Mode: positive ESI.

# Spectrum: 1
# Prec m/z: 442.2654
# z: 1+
70.065   100 (C4H8N+), 71.068   17
116.071   25 (C5H10NO2+), 117.074   8
169.134   73 (C9H17N2O+), 170.137   53
197.129   31 (C10H17N2O2+), 198.132   28
213.088   6 (C9H13N2O4+), 227.103   52 (C10H15N2O4+)
228.107   52, 230.115   40
326.173   12, 327.176   36
Annotation: Likely formula C20H35N5O6 ([M+H]+, ion C20H36N5O6+). Retention time: 2.2 min.

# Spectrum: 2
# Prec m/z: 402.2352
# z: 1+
70.065   4, 72.081   100 (C4H10N+)
86.096   31 (C5H12N+), 87.055   7 (C3H7N2O+)
129.102   12 (C6H13N2O+), 133.061   47 (C4H9N2O3+)
143.118   6 (C7H15N2O+), 157.097   2
171.113   17 (C8H15N2O2+), 215.103   4
225.160   6 (C12H21N2O2+), 232.130   10 (C9H18N3O4+)
270.182   4 (C13H24N3O3+), 289.151   2
Annotation: Likely formula C17H31N5O6 ([M+H]+, ion C17H32N5O6+). Likely class: Polypeptides. Retention time: 2.3 min.
Candidates for C17H31N5O6 [M+H]+, with the chance of each: 0.10 CCC(C)C(N)C(=O)NCC(=O)NC(C(=O)NC(CC(N)=O)C(=O)O)C(C)C (in silico); 0.06 CC(C)CC(N)C(=O)NCC(=O)NC(C(=O)NC(CC(N)=O)C(=O)O)C(C)C (in silico); 0.84 other

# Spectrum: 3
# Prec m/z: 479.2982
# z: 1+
70.065   37 (C4H8N+), 84.081   4
86.096   18 (C5H12N+), 98.060   3
110.071   24 (C5H8N3+), 129.102   4 (C6H13N2O+)
156.077   100 (C6H10N3O2+), 183.149   19 (C10H19N2O+)
211.144   14 (C11H19N2O2+), 229.155   3
251.151   4, 269.161   10 (C12H21N4O3+)
366.214   14 (C17H28N5O4+), 479.298   8 (C23H39N6O5+ (precursor))
Annotation: Likely formula C23H38N6O5 ([M+H]+, ion C23H39N6O5+). Retention time: 2.2 min.

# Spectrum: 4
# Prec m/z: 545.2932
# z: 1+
74.060   17 (C3H8NO+), 119.081   18 (C4H11N2O2+)
129.102   10 (C6H13N2O+), 171.113   6 (C8H15N2O2+)
195.076   10 (C9H11N2O3+), 213.087   9 (C9H13N2O4+)
215.139   100 (C10H19N2O3+), 226.155   9 (C11H20N3O2+)
230.114   56 (C9H16N3O4+), 244.129   11 (C10H18N3O4+)
298.177   10 (C14H24N3O4+), 316.187   30 (C14H26N3O5+)
331.161   25 (C13H23N4O6+), 343.234   10 (C16H31N4O4+)
Annotation: Likely formula C23H40N6O9 ([M+H]+, ion C23H41N6O9+). Retention time: 2.2 min.
Candidates for C23H40N6O9 [M+H]+, with the chance of each: 0.22 CC(C)C(NC(=O)C1CCCN1C(=O)C(NC(=O)C(CCC(N)=O)NC(=O)C(N)C(C)O)C(C)O)C(=O)O (in silico); 0.78 other

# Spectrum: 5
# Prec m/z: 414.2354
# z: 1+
70.065   45 (C4H8N+), 86.096   67 (C5H12N+)
87.055   26 (C3H7N2O+), 116.071   29 (C5H10NO2+)
129.102   15 (C6H13N2O+), 157.133   100 (C8H17N2O+)
171.076   22 (C7H11N2O3+), 185.128   24 (C9H17N2O2+)
195.076   46 (C9H11N2O3+), 196.060   47 (C9H10NO4+)
212.103   23 (C9H14N3O3+), 213.087   27 (C9H13N2O4+)
230.114   24 (C9H16N3O4+), 299.171   13 (C13H23N4O4+)
Annotation: Likely formula C18H31N5O6 ([M+H]+, ion C18H32N5O6+). Likely class: Polypeptides. Retention time: 2.2 min.
Candidates for C18H31N5O6 [M+H]+, with the chance of each: 0.08 CC(C)CC(NC(=O)C(C)N)C(=O)NC(CC(N)=O)C(=O)N1CCCC1C(=O)O (in silico); 0.05 CCC(C)C(NC(=O)C(C)N)C(=O)NC(CC(N)=O)C(=O)N1CCCC1C(=O)O (in silico); 0.87 other

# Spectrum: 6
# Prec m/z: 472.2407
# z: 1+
70.065   92 (C4H8N+), 72.081   21 (C4H10N+)
83.060   16 (C4H7N2+), 84.044   40 (C4H6NO+)
102.055   53 (C4H8NO2+), 180.113   42 (C9H14N3O+)
181.097   46 (C9H13N2O2+), 183.113   62 (C9H15N2O2+)
208.108   100 (C10H14N3O2+), 209.092   42 (C10H13N2O3+)
229.119   95 (C10H17N2O4+), 338.135   20 (C15H20N3O6+)
355.161   18 (C15H23N4O6+), 454.230   26 (C20H32N5O7+)
Annotation: Likely formula C20H33N5O8 ([M+H]+, ion C20H34N5O8+). Retention time: 2.2 min.
Candidates for C20H33N5O8 [M+H]+, with the chance of each: 0.12 CC(C)C(NC(=O)C(CCC(=O)O)NC(=O)C1CCCN1C(=O)C(N)CCC(N)=O)C(=O)O (in silico); 0.88 other

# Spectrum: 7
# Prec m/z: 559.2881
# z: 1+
84.080   84 (C5H10N+), 86.096   31 (C5H12N+)
125.071   24 (C6H9N2O+), 129.102   99 (C6H13N2O+)
147.076   18 (C5H11N2O3+), 159.092   17 (C10H11N2+)
217.134   51 (C13H17N2O+), 226.155   43 (C11H20N3O2+)
244.129   100 (C10H18N3O4+), 256.145   31 (C15H18N3O+)
284.140   47 (C16H18N3O2+), 317.114   37 (C16H17N2O5+)
334.141   29, 431.194   35
Annotation: Likely formula C27H38N6O7 ([M+H]+, ion C27H39N6O7+). Retention time: 2.2 min.

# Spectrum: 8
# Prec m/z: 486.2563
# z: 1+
70.065   100 (C4H8N+), 84.044   8 (C4H6NO+)
84.081   17 (C5H10N+), 86.096   14 (C5H12N+)
115.087   27 (C5H11N2O+), 129.102   28 (C6H13N2O+)
148.060   10 (C5H10NO4+), 197.129   9 (C10H17N2O2+)
198.124   19 (C9H16N3O2+), 226.119   78 (C10H16N3O3+)
244.129   10 (C10H18N3O4+), 244.166   5 (C11H22N3O3+)
339.202   11, 486.260   9 (C21H36N5O8+ (precursor))
Annotation: Likely formula C21H35N5O8 ([M+H]+, ion C21H36N5O8+). Retention time: 2.3 min.
Candidates for C21H35N5O8 [M+H]+, with the chance of each: 0.08 CC(C)CC(NC(=O)C(CCC(N)=O)NC(=O)C1CCCN1)C(=O)NC(CCC(=O)O)C(=O)O (in silico); 0.06 CCC(C)C(NC(=O)C(CCC(N)=O)NC(=O)C1CCCN1)C(=O)NC(CCC(=O)O)C(=O)O (in silico); 0.86 other

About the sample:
Source: Escherichia coli
MS platform: Orbitrap ID-X
Extract: XAD resin
Medium: LB
Method: Orbitrap ID-X LC-MS/MS
Study: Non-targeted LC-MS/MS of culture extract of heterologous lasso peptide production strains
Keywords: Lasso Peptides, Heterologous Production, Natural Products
